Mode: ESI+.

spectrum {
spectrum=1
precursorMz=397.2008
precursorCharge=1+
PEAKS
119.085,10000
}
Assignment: Ion formula C24H29O5+; adduct and structure open. tR 1.2 min. CE 30.

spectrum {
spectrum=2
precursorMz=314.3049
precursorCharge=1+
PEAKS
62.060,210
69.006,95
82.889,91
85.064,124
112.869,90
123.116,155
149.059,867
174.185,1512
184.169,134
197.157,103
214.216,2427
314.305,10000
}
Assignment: Fragment formulas: 214.216 C13H28NO+, 184.169 C11H22NO+, 174.185 C10H24NO+, 123.116 C9H15+, 85.064 C5H9O+, 62.060 C2H8NO+. Ion C19H40NO2+, likely [M+H]+ of C19H39NO2; structure open. tR 1.2 min. CE 30.

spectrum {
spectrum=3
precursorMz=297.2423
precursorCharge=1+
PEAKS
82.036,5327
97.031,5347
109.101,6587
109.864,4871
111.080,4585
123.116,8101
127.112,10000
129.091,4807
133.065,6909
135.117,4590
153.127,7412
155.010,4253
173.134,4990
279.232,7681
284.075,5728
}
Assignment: Peaks explained: 279.232 C18H31O2+, 153.127 C10H17O+, 133.065 C9H9O+, 127.112 C8H15O+, 123.116 C9H15+, 109.101 C8H13+. Ion formula C18H33O3+; adduct and structure open. tR 1.3 min. CE 30.

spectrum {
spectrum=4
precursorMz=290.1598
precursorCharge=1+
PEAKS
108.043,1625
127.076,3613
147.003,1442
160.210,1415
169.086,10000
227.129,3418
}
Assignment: Peaks explained: 169.086 C9H13O3+, 127.076 C7H11O2+. Ion formula C13H24NO6+; adduct and structure open. tR 1.3 min. CE 30.

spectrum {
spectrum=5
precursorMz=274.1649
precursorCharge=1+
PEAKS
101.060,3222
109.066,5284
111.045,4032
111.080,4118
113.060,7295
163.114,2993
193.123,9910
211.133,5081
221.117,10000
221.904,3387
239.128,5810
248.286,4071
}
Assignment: Main product ions: 239.128 C13H19O4+, 221.117 C13H17O3+, 193.123 C12H17O2+, 113.060 C6H9O2+. Ion C13H24NO5+, likely [M+NH4]+ of C13H20O5; structure open. tR 1.3 min. CE 30.
Candidates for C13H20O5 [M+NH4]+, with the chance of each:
- CC1CC(C)(C2OC(=O)C(C)C(O)C2C)OC1=O (0.19)
- CC(=O)C1(C)CC2(O)CC(C)(C(C)=O)OC2(C)O1 (0.08)
- none of these (0.73)

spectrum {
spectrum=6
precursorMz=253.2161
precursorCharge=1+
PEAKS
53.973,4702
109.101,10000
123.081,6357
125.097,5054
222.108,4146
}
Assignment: Fragments: 123.081 C8H11O+, 109.101 C8H13+. Ion formula C16H29O2+; adduct and structure open. tR 1.4 min. CE 30.

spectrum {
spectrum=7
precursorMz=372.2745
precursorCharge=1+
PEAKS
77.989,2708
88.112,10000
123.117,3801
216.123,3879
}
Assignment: Peaks explained: 216.123 C10H18NO4+, 123.117 C9H15+, 88.112 C5H14N+. Ion formula C20H38NO5+; adduct and structure open. tR 1.4 min. CE 30.

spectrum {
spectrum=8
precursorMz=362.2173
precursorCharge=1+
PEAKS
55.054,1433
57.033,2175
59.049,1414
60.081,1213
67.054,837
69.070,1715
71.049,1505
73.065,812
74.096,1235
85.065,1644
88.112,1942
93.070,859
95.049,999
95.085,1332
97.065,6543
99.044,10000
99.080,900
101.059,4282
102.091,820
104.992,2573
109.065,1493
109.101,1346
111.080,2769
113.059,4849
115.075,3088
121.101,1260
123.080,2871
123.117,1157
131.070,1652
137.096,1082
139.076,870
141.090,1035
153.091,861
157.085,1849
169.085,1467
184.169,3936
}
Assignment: Main product ions: 99.044 C5H7O2+, 97.065 C6H9O+. Best ion formula, uncertain: C17H32NO7+. tR 1.4 min. CE 30.

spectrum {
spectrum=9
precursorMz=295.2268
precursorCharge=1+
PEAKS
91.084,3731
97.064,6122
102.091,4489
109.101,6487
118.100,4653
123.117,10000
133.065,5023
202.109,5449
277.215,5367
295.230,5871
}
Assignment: Assigned ions: 277.215 C18H29O2+, 133.065 C9H9O+, 123.117 C9H15+, 109.101 C8H13+, 97.064 C6H9O+. Ion formula C18H31O3+; adduct and structure open. tR 1.5 min. CE 30.

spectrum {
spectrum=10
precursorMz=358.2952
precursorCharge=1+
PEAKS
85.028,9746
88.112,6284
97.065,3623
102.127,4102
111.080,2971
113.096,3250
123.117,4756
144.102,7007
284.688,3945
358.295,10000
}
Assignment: Peaks explained: 144.102 C7H14NO2+, 123.117 C9H15+, 88.112 C5H14N+, 85.028 C4H5O2+. Ion formula C20H40NO4+; adduct and structure open. Class: Fatty Acyls. tR 1.5 min. CE 30.

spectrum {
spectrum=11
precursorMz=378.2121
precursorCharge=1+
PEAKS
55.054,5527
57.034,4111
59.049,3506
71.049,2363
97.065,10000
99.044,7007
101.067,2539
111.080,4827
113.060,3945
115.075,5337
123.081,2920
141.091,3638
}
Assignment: Peaks explained: 99.044 C5H7O2+, 97.065 C6H9O+, 55.054 C4H7+. Ion C17H32NO8+, likely [M+NH4]+ of C17H28O8; structure open. tR 1.5 min. CE 30.
Candidates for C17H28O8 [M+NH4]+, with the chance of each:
- C(OCC(COCC1CO1)(COCC1CO1)COCC1CO1)C1CO1 (0.28)
- CCC(=O)OCC(COC(=O)CC)(COC(=O)CC)COC(=O)CC (0.05)
- none of these (0.67)

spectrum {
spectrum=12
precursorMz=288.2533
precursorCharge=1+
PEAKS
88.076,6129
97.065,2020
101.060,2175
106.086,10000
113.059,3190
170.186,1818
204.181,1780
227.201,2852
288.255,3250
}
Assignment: Fragment formulas: 227.201 C14H27O2+, 113.059 C6H9O2+, 106.086 C4H12NO2+, 101.060 C5H9O2+, 97.065 C6H9O+, 88.076 C4H10NO+. [M+H]+ of C16H33NO3: Lauryl diethanolamide, CCCCCCCCCCCC(=O)N(CCO)CCO, or an isomer much like it. tR 1.5 min. CE 30.
Candidates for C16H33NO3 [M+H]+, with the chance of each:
- Lauryl diethanolamide, CCCCCCCCCCCC(=O)N(CCO)CCO (0.15)
- none of these (0.85)

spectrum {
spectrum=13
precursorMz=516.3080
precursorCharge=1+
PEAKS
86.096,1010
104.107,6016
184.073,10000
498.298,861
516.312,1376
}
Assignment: Peaks explained: 498.298 C26H45NO6P+, 184.073 C5H15NO4P+, 104.107 C5H14NO+, 86.096 C5H12N+. Lipid: LPC 18:4 (C26H46NO7P, [M+H]+). The chain is known only by its carbons and double bonds. tR 1.5 min. CE 30.

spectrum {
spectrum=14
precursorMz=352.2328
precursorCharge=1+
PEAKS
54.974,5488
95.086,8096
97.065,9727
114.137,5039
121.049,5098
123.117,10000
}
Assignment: Ion formula C16H34NO7+; adduct and structure open. This ion alone may not settle the call. tR 1.6 min. CE 30.

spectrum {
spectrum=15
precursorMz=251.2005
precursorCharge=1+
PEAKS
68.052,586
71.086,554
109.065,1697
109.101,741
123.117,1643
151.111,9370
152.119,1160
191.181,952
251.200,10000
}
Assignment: Assigned ions: 151.111 C10H15O+, 123.117 C9H15+, 109.101 C8H13+, 109.065 C7H9O+, 71.086 C5H11+. Ion formula C16H27O2+; adduct and structure open. tR 1.6 min. CE 30.

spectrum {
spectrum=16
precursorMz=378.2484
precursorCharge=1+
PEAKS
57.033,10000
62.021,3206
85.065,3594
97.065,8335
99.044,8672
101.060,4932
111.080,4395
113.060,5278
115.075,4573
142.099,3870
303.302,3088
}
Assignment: Fragments: 99.044 C5H7O2+, 97.065 C6H9O+, 57.033 C3H5O+. Ion formula C18H36NO7+; adduct and structure open. tR 1.6 min. CE 30.

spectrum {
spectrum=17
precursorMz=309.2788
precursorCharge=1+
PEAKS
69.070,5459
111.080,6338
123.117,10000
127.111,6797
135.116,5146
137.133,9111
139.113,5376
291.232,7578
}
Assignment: Fragments: 137.133 C10H17+, 127.111 C8H15O+, 123.117 C9H15+, 111.080 C7H11O+. Ion formula C20H37O2+; adduct and structure open. tR 1.6 min. CE 30.

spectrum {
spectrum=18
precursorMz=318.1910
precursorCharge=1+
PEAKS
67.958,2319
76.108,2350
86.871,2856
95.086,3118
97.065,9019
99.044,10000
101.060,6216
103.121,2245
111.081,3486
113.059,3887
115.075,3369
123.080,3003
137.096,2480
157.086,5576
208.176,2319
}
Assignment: Ion C15H28NO6+, likely [M+NH4]+ of C15H24O6; structure open. tR 1.7 min. CE 30.

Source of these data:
Organism or sample type: Caenorhabditis elegans
Mass spectrometer: Thermo Orbitrap ID-X Tribrid
Study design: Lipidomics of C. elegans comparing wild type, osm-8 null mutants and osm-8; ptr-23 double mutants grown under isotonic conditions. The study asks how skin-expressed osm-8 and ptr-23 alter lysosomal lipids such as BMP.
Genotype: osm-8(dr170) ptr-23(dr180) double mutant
Material: whole worms (day 1 adults)
Time: day 1 adult
Method: positive mode lipidomics, C18
Medium: NGM plates with OP50, 51 mM NaCl
Project: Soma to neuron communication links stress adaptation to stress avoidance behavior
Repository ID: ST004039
